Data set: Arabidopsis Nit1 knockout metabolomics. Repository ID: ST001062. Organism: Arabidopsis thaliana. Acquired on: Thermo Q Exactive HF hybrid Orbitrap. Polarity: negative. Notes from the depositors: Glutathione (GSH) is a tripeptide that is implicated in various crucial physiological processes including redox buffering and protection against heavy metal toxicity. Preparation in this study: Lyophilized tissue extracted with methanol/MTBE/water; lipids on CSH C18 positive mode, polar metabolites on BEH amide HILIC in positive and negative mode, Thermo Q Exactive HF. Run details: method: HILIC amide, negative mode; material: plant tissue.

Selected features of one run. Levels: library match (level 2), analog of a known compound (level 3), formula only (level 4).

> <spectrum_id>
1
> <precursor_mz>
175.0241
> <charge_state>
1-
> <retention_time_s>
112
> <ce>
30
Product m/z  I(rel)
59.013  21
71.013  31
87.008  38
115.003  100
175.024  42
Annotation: Neutral formula C6H8O6 ([M-H]-); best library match Ascorbic acid, SMILES O=C1OC(C(O)CO)C(O)=C1O. Ambiguous: OCC(O)c1oc(O)c(O)c1O fits too.
Fragment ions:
- 59.013 C2H3O2-
- 71.013 C3H3O2-
- 87.008 C3H3O3- (loss of C3H4O3)
- 115.003 C4H3O4- (loss of C2H4O2)
- 175.024 C6H7O6- precursor

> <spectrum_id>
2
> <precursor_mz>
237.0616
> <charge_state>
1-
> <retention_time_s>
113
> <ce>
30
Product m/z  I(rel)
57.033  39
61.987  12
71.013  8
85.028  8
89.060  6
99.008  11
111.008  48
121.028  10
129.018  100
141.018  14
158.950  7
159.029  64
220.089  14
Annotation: The ion is C8H13O8-. Confidence 1.00.
Fragment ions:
- 57.033 C3H5O-
- 71.013 C3H3O2-
- 85.028 C4H5O2-
- 89.060 C4H9O2-
- 99.008 C4H3O3-
- 111.008 C5H3O3-
- 121.028 C7H5O2-
- 129.018 C5H5O4-
- 141.018 C6H5O4- (loss of C2H8O4)
- 159.029 C6H7O5- (loss of C2H6O3)

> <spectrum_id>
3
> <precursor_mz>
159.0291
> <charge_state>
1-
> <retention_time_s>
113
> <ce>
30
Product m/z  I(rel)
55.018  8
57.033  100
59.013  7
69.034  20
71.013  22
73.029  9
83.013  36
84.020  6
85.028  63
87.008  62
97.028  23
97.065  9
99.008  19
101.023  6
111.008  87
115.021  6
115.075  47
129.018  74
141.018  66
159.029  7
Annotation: Best ion formula, uncertain: C6H7O5-. Confidence 0.89.
Fragment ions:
- 55.018 C3H3O-
- 57.033 C3H5O-
- 59.013 C2H3O2-
- 69.034 C4H5O- (loss of C2H2O4)
- 71.013 C3H3O2- (loss of C3H4O3)
- 73.029 C3H5O2- (loss of C3H2O3)
- 83.013 C4H3O2- (loss of C2H4O3)
- 85.028 C4H5O2- (loss of C2H2O3)
- 87.008 C3H3O3- (loss of C3H4O2)
- 97.028 C5H5O2- (loss of CH2O3)
- 99.008 C4H3O3- (loss of C2H4O2)
- 101.023 C4H5O3- (loss of C2H2O2)
- 111.008 C5H3O3- (loss of CH4O2)
- 129.018 C5H5O4- (loss of CH2O)
- 141.018 C6H5O4- (loss of H2O)
- 159.029 C6H7O5- precursor

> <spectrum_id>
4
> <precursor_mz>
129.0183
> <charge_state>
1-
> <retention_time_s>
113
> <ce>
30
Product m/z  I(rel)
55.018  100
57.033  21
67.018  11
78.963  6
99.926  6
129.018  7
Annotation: The ion is C5H5O4-. Confidence 0.99.
Fragment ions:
- 55.018 C3H3O- (loss of C2H2O3)
- 57.033 C3H5O- (loss of C2O3)
- 67.018 C4H3O- (loss of CH2O3)
- 129.018 C5H5O4- precursor

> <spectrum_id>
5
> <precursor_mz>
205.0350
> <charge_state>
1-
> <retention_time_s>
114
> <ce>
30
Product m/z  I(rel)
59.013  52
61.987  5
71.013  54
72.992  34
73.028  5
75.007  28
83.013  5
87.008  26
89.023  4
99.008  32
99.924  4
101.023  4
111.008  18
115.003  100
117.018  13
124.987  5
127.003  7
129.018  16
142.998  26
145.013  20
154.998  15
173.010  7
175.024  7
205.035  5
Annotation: The ion is C7H9O7-. Confidence 1.00.
Fragment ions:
- 59.013 C2H3O2-
- 71.013 C3H3O2-
- 72.992 C2HO3-
- 73.028 C3H5O2-
- 75.007 C2H3O3-
- 83.013 C4H3O2-
- 87.008 C3H3O3-
- 89.023 C3H5O3-
- 99.008 C4H3O3-
- 101.023 C4H5O3-
- 111.008 C5H3O3- (loss of C2H6O4)
- 115.003 C4H3O4- (loss of C3H6O3)
- 117.018 C4H5O4- (loss of C3H4O3)
- 127.003 C5H3O4- (loss of C2H6O3)
- 129.018 C5H5O4- (loss of C2H4O3)
- 142.998 C5H3O5- (loss of C2H6O2)
- 145.013 C5H5O5- (loss of C2H4O2)
- 175.024 C6H7O6- (loss of CH2O)
- 205.035 C7H9O7- precursor

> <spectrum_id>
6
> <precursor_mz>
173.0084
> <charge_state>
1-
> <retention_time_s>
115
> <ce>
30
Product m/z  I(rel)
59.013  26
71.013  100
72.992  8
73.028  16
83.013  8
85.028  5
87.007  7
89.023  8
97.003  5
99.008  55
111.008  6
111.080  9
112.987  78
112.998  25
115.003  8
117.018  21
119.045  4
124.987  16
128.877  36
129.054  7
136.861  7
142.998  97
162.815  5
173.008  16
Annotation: Formula C6H6O6, ion [M-H]-. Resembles Dehydroascorbic acid (O=C1OC(C(O)CO)C(=O)C1=O) but not peak for peak; possibly an isomer.
Fragment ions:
- 59.013 C2H3O2-
- 71.013 C3H3O2-
- 72.992 C2HO3-
- 73.028 C3H5O2- (loss of C3O4)
- 83.013 C4H3O2- (loss of C2H2O4)
- 85.028 C4H5O2- (loss of C2O4)
- 87.007 C3H3O3- (loss of C3H2O3)
- 99.008 C4H3O3- (loss of C2H2O3)
- 111.008 C5H3O3- (loss of CH2O3)
- 112.987 C4HO4- (loss of C2H4O2)
- 142.998 C5H3O5- (loss of CH2O)
- 173.008 C6H5O6- precursor

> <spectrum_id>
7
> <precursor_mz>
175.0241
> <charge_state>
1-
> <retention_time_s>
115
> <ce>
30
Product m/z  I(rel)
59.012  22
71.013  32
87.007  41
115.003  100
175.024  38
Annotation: [M-H]-, C6H8O6, O=C1OC(C(O)CO)C(O)=C1O, Ascorbic acid [level 2] The isomer OCC(O)c1oc(O)c(O)c1O fits about as well.
Fragment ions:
- 59.012 C2H3O2-
- 71.013 C3H3O2-
- 87.007 C3H3O3- (loss of C3H4O3)
- 115.003 C4H3O4- (loss of C2H4O2)
- 175.024 C6H7O6- precursor

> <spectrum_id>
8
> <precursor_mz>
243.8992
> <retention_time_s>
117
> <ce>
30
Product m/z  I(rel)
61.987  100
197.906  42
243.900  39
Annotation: No confident match or formula.

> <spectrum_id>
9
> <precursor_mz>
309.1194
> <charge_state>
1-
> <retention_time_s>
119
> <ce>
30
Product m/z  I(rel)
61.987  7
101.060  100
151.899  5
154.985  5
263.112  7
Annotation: The ion is C12H21O9-. Confidence 0.94.
Fragment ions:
- 101.060 C5H9O2-
- 263.112 C11H19O7- (loss of CH2O2)

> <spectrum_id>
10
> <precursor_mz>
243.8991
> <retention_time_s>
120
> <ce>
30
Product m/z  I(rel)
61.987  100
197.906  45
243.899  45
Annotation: Not annotated.

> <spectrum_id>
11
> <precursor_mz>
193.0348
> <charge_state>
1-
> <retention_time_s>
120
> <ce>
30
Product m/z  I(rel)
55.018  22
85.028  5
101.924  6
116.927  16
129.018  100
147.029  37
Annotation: The ion is C6H9O7-. Confidence 1.00.
Fragment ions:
- 55.018 C3H3O-
- 85.028 C4H5O2-
- 129.018 C5H5O4- (loss of CH2O2 + H2O)
- 147.029 C5H7O5- (loss of CH2O2)

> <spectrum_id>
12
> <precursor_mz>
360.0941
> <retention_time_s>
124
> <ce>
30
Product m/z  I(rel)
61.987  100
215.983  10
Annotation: Unknown.

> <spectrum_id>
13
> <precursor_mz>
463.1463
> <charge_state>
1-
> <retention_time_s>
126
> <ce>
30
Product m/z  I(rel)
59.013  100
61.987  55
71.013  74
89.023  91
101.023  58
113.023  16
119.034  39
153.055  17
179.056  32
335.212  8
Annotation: The ion is C19H27O13-. Confidence 0.99.
Fragment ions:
- 59.013 C2H3O2-
- 71.013 C3H3O2-
- 89.023 C3H5O3-
- 101.023 C4H5O3-
- 113.023 C5H5O3-
- 119.034 C4H7O4-
- 153.055 C8H9O3-
- 179.056 C6H11O6-

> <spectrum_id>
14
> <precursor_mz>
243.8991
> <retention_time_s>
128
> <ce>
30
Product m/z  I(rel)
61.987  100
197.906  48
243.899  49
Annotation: Not annotated.

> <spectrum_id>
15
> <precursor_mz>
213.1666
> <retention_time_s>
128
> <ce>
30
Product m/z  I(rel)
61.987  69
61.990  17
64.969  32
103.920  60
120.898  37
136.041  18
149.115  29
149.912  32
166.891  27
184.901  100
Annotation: Not annotated.

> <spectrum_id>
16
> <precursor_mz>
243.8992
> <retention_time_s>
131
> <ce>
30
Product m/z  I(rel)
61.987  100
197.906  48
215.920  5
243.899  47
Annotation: Unknown.

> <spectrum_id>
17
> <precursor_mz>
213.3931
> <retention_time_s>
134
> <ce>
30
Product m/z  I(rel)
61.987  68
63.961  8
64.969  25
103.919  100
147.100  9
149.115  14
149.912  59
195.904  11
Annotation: Not annotated.

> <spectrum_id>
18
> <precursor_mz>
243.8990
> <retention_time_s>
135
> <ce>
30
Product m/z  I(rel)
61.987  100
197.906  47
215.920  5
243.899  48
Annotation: No confident match or formula.
